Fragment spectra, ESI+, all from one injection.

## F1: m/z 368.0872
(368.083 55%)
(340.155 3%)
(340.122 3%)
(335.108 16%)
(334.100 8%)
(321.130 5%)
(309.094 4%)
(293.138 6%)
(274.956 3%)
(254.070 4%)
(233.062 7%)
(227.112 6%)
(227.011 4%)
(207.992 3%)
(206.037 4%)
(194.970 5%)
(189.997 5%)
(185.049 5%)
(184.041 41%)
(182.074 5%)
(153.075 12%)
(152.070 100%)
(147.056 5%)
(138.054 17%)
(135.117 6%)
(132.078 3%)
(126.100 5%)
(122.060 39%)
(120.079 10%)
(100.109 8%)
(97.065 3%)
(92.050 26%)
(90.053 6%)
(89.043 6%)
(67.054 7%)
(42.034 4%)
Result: Neutral losses: H2S (hydrogen sulfide) to 334.100. [M+H]+ of C16H15F2N3O3S. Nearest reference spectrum Pantoprazole sulfide, COc1ccnc(CSc2nc3cc(OC(F)F)ccc3[nH]2)c1OC; the fit is partial, so an isomer is as likely.

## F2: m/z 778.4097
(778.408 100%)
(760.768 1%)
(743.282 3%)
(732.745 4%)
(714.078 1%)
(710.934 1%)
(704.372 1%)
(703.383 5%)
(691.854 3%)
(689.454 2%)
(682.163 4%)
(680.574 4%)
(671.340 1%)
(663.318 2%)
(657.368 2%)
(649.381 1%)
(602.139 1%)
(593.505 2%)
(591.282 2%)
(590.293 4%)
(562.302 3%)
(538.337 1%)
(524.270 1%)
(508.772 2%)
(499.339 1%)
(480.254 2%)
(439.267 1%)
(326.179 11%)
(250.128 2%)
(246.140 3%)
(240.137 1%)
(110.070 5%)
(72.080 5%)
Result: Not annotated.

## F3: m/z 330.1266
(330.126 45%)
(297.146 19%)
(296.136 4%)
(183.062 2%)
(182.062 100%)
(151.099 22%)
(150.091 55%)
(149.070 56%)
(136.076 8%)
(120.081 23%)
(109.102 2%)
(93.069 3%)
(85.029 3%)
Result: Main product ions: 182.062 C9H12NOS+, 149.070 C8H9N2O+. [M+H]+ of C17H19N3O2S. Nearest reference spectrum Ufiprazole, COc1ccc2nc(SCc3ncc(C)c(OC)c3C)[nH]c2c1; the fit is partial, so an isomer is as likely.

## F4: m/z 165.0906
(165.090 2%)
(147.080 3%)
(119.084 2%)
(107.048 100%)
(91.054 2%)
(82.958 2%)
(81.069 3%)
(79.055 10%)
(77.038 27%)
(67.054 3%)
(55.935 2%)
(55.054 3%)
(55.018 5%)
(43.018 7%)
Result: Main product ions: 107.048 C7H7O+, 79.055 C6H7+, 77.038 C6H5+, 43.018 C2H3O+. Ion formula C10H13O2+; adduct and structure open. (p = 1.00).

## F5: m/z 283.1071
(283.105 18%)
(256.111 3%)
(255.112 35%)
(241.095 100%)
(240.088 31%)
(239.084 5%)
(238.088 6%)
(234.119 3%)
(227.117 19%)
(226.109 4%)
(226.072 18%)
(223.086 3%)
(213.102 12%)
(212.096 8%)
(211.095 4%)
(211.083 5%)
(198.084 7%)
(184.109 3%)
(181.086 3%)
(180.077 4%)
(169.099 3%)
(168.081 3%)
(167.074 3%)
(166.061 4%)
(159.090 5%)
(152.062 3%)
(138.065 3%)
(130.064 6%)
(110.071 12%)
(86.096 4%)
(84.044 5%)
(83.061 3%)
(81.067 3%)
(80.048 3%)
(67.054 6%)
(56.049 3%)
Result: Fragment formulas: 255.112 C15H15N2O2+, 241.095 C14H13N2O2+, 238.088 C15H12NO2+, 227.117 C14H15N2O+, 213.102 C13H13N2O+, 130.064 C9H8N+. Ion formula C16H15N2O3+; adduct and structure open. (p = 0.99).

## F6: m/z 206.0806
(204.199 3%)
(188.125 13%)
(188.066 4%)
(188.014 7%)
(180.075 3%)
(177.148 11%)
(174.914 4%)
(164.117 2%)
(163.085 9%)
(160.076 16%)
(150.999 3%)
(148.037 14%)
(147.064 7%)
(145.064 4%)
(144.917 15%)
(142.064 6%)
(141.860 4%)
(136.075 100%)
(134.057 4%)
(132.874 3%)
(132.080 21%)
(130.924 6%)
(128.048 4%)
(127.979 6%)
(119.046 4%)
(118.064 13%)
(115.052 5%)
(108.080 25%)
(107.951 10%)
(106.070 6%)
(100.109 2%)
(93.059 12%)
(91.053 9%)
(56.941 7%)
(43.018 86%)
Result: Assigned ions: 136.075 C8H10NO+, 132.080 C9H10N+, 108.080 C7H10N+, 43.018 C2H3O+. Ion formula C11H12NO3+; adduct and structure open. (p = 0.98).
Candidates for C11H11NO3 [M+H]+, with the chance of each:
  N-(4-acetylphenyl)-2-oxopropanamide, CC(=O)C(=O)Nc1ccc(C(C)=O)cc1, p=0.10
  something else, p=0.90

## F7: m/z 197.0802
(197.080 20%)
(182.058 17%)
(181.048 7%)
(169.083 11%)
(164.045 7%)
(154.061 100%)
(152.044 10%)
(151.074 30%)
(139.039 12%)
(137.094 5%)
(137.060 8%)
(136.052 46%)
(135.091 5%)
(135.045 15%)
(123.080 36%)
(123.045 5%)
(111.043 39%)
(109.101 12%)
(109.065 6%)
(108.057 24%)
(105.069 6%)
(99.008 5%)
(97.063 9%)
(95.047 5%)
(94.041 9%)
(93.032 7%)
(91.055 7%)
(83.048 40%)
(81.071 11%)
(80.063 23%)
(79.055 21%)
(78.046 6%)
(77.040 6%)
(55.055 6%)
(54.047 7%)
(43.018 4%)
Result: Fragment formulas: 151.074 C9H11O2+, 139.039 C7H7O3+, 123.080 C8H11O+, 111.043 C6H7O2+, 83.048 C5H7O+, 79.055 C6H7+. Ion formula C10H13O4+; adduct and structure open. (p = 1.00).

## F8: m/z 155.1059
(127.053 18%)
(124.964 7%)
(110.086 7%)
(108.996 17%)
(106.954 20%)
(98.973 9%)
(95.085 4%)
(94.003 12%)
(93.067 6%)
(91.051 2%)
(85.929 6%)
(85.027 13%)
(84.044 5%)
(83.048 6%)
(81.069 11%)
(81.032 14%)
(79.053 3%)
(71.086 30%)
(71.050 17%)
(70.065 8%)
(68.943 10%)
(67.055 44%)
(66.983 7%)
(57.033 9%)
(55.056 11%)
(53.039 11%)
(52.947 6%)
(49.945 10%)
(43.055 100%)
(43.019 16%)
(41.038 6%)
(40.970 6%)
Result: Peaks explained: 67.055 C5H7+, 43.055 C3H7+. Ion formula C9H15O2+; adduct and structure open. (p = 0.98).

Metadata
Source: Homo sapiens
Mass spectrometer: 6545 Q-TOF LC/MS
Study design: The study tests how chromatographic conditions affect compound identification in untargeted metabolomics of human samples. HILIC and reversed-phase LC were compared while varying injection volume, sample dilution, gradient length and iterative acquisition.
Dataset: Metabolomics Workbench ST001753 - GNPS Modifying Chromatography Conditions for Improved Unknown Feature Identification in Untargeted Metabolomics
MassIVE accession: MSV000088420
